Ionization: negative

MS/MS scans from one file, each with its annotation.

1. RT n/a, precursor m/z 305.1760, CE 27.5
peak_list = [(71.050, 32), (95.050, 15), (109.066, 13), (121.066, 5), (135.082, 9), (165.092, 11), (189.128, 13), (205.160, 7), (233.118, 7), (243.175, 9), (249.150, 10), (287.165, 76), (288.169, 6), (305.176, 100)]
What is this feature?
The ion is C18H25O4-.
Peak formulas, by exact mass: 71.050 C4H7O- | 95.050 C6H7O- | 109.066 C7H9O- | 121.066 C8H9O- | 135.082 C9H11O- | 165.092 C10H13O2- | 189.128 C13H17O- | 205.160 C14H21O- | 243.175 C17H23O- (loss of CH2O3) | 249.150 C15H21O3- (loss of C3H4O) | 287.165 C18H23O3- (loss of H2O) | 305.176 C18H25O4- (precursor)

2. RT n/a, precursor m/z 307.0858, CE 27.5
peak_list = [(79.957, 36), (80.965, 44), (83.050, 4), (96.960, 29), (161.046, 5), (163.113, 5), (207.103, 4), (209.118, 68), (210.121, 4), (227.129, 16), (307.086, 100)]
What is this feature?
Tentative composition C12H19O7S-.
Peak formulas, by exact mass: 80.965 HO3S- | 83.050 C5H7O- | 96.960 HO4S- | 161.046 C6H9O5- | 163.113 C11H15O- | 207.103 C12H15O3- (loss of H4O4S) | 209.118 C12H17O3- (loss of H2O4S) | 227.129 C12H19O4- (loss of SO3) | 307.086 C12H19O7S- (precursor)

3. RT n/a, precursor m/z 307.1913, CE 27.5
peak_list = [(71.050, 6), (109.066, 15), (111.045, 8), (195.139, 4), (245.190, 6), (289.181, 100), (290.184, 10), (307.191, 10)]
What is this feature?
The ion is C18H27O4-.
Peak formulas, by exact mass: 71.050 C4H7O- | 109.066 C7H9O- | 111.045 C6H7O2- | 195.139 C12H19O2- | 289.181 C18H25O3- (loss of H2O) | 307.191 C18H27O4- (precursor)

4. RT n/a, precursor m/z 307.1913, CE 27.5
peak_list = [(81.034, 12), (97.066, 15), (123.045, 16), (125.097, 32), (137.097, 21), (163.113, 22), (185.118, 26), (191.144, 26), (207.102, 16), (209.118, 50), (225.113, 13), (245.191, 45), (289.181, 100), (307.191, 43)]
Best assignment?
The ion is C18H27O4-.
Peak formulas, by exact mass: 81.034 C5H5O- | 97.066 C6H9O- | 123.045 C7H7O2- | 125.097 C8H13O- | 137.097 C9H13O- | 163.113 C11H15O- | 185.118 C10H17O3- | 191.144 C13H19O- | 207.102 C12H15O3- | 209.118 C12H17O3- (loss of C6H10O) | 225.113 C12H17O4- (loss of C6H10) | 245.191 C17H25O- (loss of CH2O3) | 289.181 C18H25O3- (loss of H2O) | 307.191 C18H27O4- (precursor)

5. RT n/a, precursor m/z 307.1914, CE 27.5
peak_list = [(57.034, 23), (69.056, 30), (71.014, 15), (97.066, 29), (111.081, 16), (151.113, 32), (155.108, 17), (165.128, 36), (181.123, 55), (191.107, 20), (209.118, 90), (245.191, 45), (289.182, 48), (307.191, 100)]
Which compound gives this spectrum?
The ion is C18H27O4-.
Peak formulas, by exact mass: 57.034 C3H5O- | 71.014 C3H3O2- | 97.066 C6H9O- | 111.081 C7H11O- | 151.113 C10H15O- | 155.108 C9H15O2- | 165.128 C11H17O- | 181.123 C11H17O2- | 191.107 C12H15O2- | 209.118 C12H17O3- (loss of C6H10O) | 245.191 C17H25O- (loss of CH2O3) | 289.182 C18H25O3- (loss of H2O) | 307.191 C18H27O4- (precursor)

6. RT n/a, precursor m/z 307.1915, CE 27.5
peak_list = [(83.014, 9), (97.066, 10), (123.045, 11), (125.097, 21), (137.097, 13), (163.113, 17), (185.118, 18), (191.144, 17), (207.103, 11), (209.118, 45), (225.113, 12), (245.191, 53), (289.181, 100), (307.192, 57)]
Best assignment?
The ion is C18H27O4-.
Peak formulas, by exact mass: 83.014 C4H3O2- | 97.066 C6H9O- | 123.045 C7H7O2- | 125.097 C8H13O- | 137.097 C9H13O- | 163.113 C11H15O- | 185.118 C10H17O3- | 191.144 C13H19O- | 207.103 C12H15O3- | 209.118 C12H17O3- (loss of C6H10O) | 225.113 C12H17O4- (loss of C6H10) | 245.191 C17H25O- (loss of CH2O3) | 289.181 C18H25O3- (loss of H2O) | 307.192 C18H27O4- (precursor)

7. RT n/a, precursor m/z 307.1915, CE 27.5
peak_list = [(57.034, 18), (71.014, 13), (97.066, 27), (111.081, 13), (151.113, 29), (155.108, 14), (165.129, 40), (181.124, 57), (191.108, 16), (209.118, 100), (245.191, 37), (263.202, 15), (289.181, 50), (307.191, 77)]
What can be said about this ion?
The ion is C18H27O4-.
Peak formulas, by exact mass: 57.034 C3H5O- | 71.014 C3H3O2- | 97.066 C6H9O- | 111.081 C7H11O- | 151.113 C10H15O- | 155.108 C9H15O2- | 165.129 C11H17O- | 181.124 C11H17O2- | 191.108 C12H15O2- | 209.118 C12H17O3- (loss of C6H10O) | 245.191 C17H25O- (loss of CH2O3) | 263.202 C17H27O2- (loss of CO2) | 289.181 C18H25O3- (loss of H2O) | 307.191 C18H27O4- (precursor)

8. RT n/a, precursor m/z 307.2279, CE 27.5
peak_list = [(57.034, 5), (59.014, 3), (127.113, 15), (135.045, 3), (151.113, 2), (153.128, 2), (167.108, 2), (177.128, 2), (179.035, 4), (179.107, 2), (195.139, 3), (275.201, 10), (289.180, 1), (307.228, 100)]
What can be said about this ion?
The ion is C19H31O3-. Likely class: Fatty Acyls.
Peak formulas, by exact mass: 57.034 C3H5O- | 59.014 C2H3O2- | 127.113 C8H15O- | 135.045 C8H7O2- | 151.113 C10H15O- | 153.128 C10H17O- | 167.108 C10H15O2- | 177.128 C12H17O- | 179.107 C11H15O2- | 195.139 C12H19O2- | 275.201 C18H27O2- (loss of CH4O) | 307.228 C19H31O3- (precursor)
